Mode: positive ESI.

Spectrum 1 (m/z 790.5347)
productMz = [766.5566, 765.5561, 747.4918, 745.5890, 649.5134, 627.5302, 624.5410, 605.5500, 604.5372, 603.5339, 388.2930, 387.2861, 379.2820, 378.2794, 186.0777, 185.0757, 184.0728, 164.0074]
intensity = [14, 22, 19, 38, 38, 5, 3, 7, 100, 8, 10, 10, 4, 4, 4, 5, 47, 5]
assignment = ["", "", "", "", "", "", "", "C39H73O4+ (loss of C6H4NO4P)", "", "C39H71O4+ (loss of C6H6NO4P)", "", "", "", "", "", "", "C5H15NO4P+", ""]
What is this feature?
The ion is C45H77NO8P+. tR 7.0 min.

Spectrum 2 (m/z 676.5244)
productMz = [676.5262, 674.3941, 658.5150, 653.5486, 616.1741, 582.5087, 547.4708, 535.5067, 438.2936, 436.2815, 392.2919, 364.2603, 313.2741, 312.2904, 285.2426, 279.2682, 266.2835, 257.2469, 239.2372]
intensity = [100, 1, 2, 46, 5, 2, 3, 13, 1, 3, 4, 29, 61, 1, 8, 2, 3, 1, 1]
assignment = ["C37H75NO7P+ (precursor)", "", "", "", "", "", "C35H63O4+ (loss of C2H12NO3P)", "C35H67O3+ (loss of C2H8NO4P)", "", "C21H43NO6P+", "C20H43NO4P+", "C18H39NO4P+", "C19H37O3+", "", "C17H33O3+", "", "C18H36N+", "", ""]
What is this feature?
Ion C37H75NO7P+, likely [M+H]+ of C37H74NO7P; structure open. Class: Glycerophospholipids. tR 7.1 min.

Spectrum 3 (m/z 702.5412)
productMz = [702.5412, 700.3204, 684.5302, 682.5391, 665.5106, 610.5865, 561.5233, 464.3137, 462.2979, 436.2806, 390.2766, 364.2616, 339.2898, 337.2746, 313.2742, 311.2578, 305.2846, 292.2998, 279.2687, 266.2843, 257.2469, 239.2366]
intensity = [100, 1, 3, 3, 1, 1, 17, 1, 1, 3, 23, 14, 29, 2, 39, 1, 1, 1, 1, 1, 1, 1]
assignment = ["C39H77NO7P+ (precursor)", "", "C39H75NO6P+ (loss of H2O)", "", "", "", "C37H69O3+ (loss of C2H8NO4P)", "", "", "C21H43NO6P+", "C20H41NO4P+", "C18H39NO4P+", "C21H39O3+", "C21H37O3+", "C19H37O3+", "", "", "", "", "", "", ""]
What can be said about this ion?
Ion C39H77NO7P+, likely [M+H]+ of C39H76NO7P; structure open. Class: Glycerophospholipids. tR 7.1 min.

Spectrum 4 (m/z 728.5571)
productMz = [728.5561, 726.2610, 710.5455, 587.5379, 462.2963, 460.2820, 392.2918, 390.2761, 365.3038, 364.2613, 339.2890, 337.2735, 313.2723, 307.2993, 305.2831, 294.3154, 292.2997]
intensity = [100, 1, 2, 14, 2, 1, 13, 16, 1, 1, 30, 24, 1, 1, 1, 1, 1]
assignment = ["C41H79NO7P+ (precursor)", "", "C41H77NO6P+ (loss of H2O)", "C39H71O3+ (loss of C2H8NO4P)", "C23H45NO6P+", "C23H43NO6P+", "C20H43NO4P+", "C20H41NO4P+", "", "", "C21H39O3+", "C21H37O3+", "", "", "", "", ""]
What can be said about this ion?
Ion C41H79NO7P+, likely [M+H]+ of C41H78NO7P; structure open. Class: Glycerophospholipids. tR 7.3 min.

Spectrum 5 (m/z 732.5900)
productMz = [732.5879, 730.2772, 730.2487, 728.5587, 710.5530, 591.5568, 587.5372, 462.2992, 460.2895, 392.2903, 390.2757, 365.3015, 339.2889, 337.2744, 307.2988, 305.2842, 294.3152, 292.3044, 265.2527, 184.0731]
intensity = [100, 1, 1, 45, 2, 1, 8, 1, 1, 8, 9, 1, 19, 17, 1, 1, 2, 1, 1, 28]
assignment = ["C41H83NO7P+ (precursor)", "", "", "", "", "", "C39H71O3+ (loss of C2H12NO4P)", "", "", "C24H40O4+•", "C20H41NO4P+", "", "C21H39O3+", "C21H37O3+", "", "", "", "", "", "C5H15NO4P+"]
Best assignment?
[M+H]+ of PC O-33:1, C41H82NO7P (rule-based lipid annotation). tR 7.3 min.

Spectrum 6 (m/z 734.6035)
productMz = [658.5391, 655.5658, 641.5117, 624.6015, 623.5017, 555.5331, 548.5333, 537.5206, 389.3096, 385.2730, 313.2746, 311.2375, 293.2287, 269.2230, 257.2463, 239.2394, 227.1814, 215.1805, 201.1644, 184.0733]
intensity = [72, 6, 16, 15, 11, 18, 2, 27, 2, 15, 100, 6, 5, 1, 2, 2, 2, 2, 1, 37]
assignment = ["", "", "", "", "C34H72O7P+ (loss of C7H13N)", "C35H71O4+ (loss of C6H14NO3P)", "", "", "", "", "C19H37O3+", "C22H31O+", "", "", "", "", "", "", "", "C5H15NO4P+"]
Annotation?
The ion is C41H85NO7P+. Class: Glycerophospholipids. tR 7.4 min.

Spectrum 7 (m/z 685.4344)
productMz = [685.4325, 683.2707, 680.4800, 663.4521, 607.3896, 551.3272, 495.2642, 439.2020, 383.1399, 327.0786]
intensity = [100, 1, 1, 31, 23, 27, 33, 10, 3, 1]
assignment = ["C42H63NaO4P+ (precursor)", "", "", "", "C36H57NaO4P+ (loss of C6H6)", "", "", "", "", ""]
What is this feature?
The ion is C42H63NaO4P+. Class: Organic phosphoric acids and derivatives. tR 7.6 min.

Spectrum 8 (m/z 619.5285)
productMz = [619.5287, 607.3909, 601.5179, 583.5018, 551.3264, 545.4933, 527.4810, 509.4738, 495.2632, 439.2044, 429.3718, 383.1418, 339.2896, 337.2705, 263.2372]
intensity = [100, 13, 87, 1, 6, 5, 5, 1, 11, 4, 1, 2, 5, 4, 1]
assignment = ["C39H71O5+ (precursor)", "", "C39H69O4+ (loss of H2O)", "", "", "C36H65O3+ (loss of C3H6O2)", "C36H63O2+ (loss of C3H8O3)", "", "", "", "", "", "C21H39O3+", "", ""]
Best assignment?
Ion C39H71O5+, likely [M+H]+ of C39H70O5; structure open. Class: Glycerolipids. tR 7.6 min.

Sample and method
Organism: Rattus norvegicus
Preparation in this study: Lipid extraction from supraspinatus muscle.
Run details: health: rotator cuff tear; setting: right shoulder; material: supraspinatus muscle; time: 10 days after surgery
Dataset: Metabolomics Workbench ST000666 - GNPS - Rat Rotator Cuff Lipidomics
